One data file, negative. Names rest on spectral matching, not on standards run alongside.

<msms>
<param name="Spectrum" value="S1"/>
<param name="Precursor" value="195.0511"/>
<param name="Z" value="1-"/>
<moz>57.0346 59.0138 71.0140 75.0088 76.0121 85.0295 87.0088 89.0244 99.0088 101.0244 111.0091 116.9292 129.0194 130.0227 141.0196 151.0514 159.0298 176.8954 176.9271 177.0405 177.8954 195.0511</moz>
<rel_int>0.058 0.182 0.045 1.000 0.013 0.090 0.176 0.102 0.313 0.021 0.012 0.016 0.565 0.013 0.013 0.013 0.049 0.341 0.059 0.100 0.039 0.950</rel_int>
<label>"C3H5O-" "C2H3O2-" "C3H3O2-" "C2H3O3-" "" "C4H5O2-" "C3H3O3-" "C3H5O3-" "C4H3O3- (loss of C2H8O4)" "C4H5O3- (loss of C2H6O4)" "C5H3O3- (loss of CH8O4)" "" "C5H5O4- (loss of CH6O3)" "" "C6H5O4- (loss of 3 H2O)" "" "C6H7O5- (loss of 2 H2O)" "" "" "C6H9O6- (loss of H2O)" "" "precursor"</label>
</msms>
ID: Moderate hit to Gluconic acid, O=C(O)C(O)C(O)C(O)C(O)CO; C6H12O7 as [M-H]-. The formula is firmer than the structure. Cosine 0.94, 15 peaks. Elutes at 4.5 min. Collision energy 30.

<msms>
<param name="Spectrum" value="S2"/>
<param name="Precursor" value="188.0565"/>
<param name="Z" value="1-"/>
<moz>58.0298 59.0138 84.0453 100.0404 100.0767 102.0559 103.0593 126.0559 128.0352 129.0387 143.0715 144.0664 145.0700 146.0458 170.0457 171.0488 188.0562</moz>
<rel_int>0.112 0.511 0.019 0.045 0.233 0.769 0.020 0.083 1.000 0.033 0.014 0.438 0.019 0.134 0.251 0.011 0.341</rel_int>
<label>"C2H4NO-" "C2H3O2- acetate or sugar cross-ring ion" "C4H6NO-" "C4H6NO2- (loss of C3H4O3)" "C5H10NO- (loss of C2O4)" "C4H8NO2- (loss of C3H2O3)" "" "C6H8NO2- (loss of CH2O3)" "C5H6NO3- (*CC(NC(C)=O)C(=O)O)" "" "" "C6H10NO3- (loss of CO2)" "" "C5H8NO4- (loss of C2H2O)" "C7H8NO4- (loss of H2O)" "" "precursor"</label>
</msms>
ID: [M-H]-, C7H11NO5, O=C(C)NC(CCC(=O)O)C(=O)O, N-acetyl-dl-glutamic acid [level 2]. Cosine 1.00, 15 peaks. Elutes at 4.5 min. Collision energy 30.

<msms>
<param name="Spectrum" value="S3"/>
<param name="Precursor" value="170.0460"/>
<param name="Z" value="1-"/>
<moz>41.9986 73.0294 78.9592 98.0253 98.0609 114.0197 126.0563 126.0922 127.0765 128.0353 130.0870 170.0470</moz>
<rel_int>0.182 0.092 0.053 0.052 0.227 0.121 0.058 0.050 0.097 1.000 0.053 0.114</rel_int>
<label>"CNO-" "C3H5O2- (loss of C4H3NO2)" "" "C4H4NO2- (loss of C3H4O2)" "C5H8NO- (loss of C2O3)" "C4H4NO3- (loss of C3H4O)" "C6H8NO2- (loss of CO2)" "" "" "C5H6NO3- (loss of C2H2O)" "" "precursor"</label>
</msms>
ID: The ion is C7H8NO4-. May be an in-source fragment. Estimated probability 0.97. Elutes at 4.6 min. Collision energy 30.

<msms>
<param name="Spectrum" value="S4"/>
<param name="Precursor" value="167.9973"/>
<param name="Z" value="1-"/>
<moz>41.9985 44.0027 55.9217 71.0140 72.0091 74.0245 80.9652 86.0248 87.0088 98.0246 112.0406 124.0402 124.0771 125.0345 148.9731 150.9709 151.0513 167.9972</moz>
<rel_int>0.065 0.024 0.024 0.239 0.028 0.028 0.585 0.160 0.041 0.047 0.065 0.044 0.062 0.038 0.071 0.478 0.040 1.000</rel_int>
<label>"CNO-" "" "" "C3H3O2- (loss of H3NO3S)" "C2H2NO2- (loss of CH4O3S)" "C2H4NO2- (loss of CH2O3S)" "HO3S- (loss of C3H5NO2)" "C3H4NO2- (loss of H2O3S)" "C3H3O3- (loss of H3NO2S)" "" "" "" "" "" "" "C3H3O5S- (loss of NH3)" "" "precursor"</label>
</msms>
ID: The ion is C3H6NO5S-. Estimated probability 1.00. Elutes at 4.6 min. Collision energy 30.

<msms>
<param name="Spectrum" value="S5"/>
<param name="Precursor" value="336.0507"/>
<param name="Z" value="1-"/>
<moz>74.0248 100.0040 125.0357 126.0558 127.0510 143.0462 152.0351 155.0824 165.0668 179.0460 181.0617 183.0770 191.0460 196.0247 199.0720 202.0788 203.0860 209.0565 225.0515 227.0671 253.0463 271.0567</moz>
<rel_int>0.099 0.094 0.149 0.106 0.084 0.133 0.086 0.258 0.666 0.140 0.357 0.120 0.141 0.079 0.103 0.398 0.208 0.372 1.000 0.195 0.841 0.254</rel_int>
<label>"C2H4NO2-" "C3H2NO3-" "C5H5N2O2-" "C6H8NO2-" "C5H7N2O2-" "C5H7N2O3-" "C7H6NO3-" "C7H11N2O2-" "C8H9N2O2-" "C8H7N2O3-" "C8H9N2O3-" "C8H11N2O3-" "C9H7N2O3-" "C8H6NO5-" "C8H11N2O4-" "" "" "C9H9N2O4-" "C9H9N2O5-" "C9H11N2O5-" "C10H9N2O6- (loss of H5NO2S)" "C10H11N2O7- (loss of H3NOS)"</label>
</msms>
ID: Formula C10H15N3O8S ([M-H]-), rings plus double bonds: 5. No structure assigned. Elutes at 4.6 min. Collision energy 30.

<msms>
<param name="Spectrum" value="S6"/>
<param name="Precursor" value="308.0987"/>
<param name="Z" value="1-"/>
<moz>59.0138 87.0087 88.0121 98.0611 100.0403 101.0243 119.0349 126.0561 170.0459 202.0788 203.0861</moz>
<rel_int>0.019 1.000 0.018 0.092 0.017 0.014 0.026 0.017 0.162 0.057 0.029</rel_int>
<label>"C2H3O2-" "C3H3O3-" "" "C5H8NO-" "C4H6NO2-" "C4H5O3-" "C4H7O4-" "C6H8NO2-" "C7H8NO4-" "" ""</label>
</msms>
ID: Level 2: N-acetylneuraminate | C11H19NO9 | [M-H]- | CC(=O)NC1C(O)CC(O)(C(=O)O)OC1C(O)C(O)CO Could also be Aceneuramic acid (CC(=O)NC(C(O)CC(=O)C(=O)O)C(O)C(O)C(O)CO). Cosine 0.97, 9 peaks. Elutes at 4.6 min. Collision energy 30.

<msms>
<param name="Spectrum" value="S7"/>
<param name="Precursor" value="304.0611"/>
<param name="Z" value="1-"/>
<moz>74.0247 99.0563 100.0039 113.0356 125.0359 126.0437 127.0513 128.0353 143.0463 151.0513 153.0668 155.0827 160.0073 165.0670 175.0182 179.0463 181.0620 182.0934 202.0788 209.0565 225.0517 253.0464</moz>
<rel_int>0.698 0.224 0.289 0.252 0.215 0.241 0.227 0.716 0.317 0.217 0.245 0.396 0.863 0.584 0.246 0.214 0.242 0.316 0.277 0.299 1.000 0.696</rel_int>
<label>"C2H4NO2-" "C4H7N2O-" "C3H2NO3-" "C4H5N2O2-" "C5H5N2O2-" "C5H6N2O2-•" "C5H7N2O2-" "C5H6NO3-" "C5H7N2O3-" "C7H7N2O2-" "C7H9N2O2-" "C7H11N2O2-" "C5H6NO3S-" "C8H9N2O2-" "C5H7N2O3S-" "C8H7N2O3-" "C8H9N2O3-" "C8H12N3O2-" "" "C9H9N2O4- (loss of CH5NO2S)" "C9H9N2O5- (loss of CH5NOS)" "C10H9N2O6- (loss of H5NS)"</label>
</msms>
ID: Ion C10H14N3O6S-; neutral C10H15N3O6S, RDBE 5; structure open. Elutes at 4.6 min. Collision energy 30.

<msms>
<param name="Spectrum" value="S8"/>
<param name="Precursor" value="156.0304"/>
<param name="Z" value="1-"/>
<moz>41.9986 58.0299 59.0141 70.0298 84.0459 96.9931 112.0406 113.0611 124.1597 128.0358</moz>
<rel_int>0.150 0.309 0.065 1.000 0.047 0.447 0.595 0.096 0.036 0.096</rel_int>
<label>"CNO-" "C2H4NO- (loss of C4H2O3)" "C2H3O2- (loss of C4H3NO2)" "C3H4NO- (loss of C3H2O3)" "C4H6NO- (loss of C2O3)" "C4HO3- (loss of C2H5NO)" "C5H6NO2- (loss of CO2)" "" "" "C5H6NO3- (loss of CO)"</label>
</msms>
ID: The ion is C6H6NO4-. Estimated probability 1.00. Elutes at 4.7 min. Collision energy 30.

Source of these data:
Instrument: Thermo Orbitrap Exploris 120
Preparation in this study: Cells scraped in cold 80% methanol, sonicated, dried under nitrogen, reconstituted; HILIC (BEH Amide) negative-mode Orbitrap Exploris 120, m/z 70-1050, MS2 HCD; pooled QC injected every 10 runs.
Run details: run type: pooled QC; chromatography: HILIC; ACQUITY UPLC BEH Amide (150 x 2.1 mm, 1.7 μm); material: Tumor cells
Data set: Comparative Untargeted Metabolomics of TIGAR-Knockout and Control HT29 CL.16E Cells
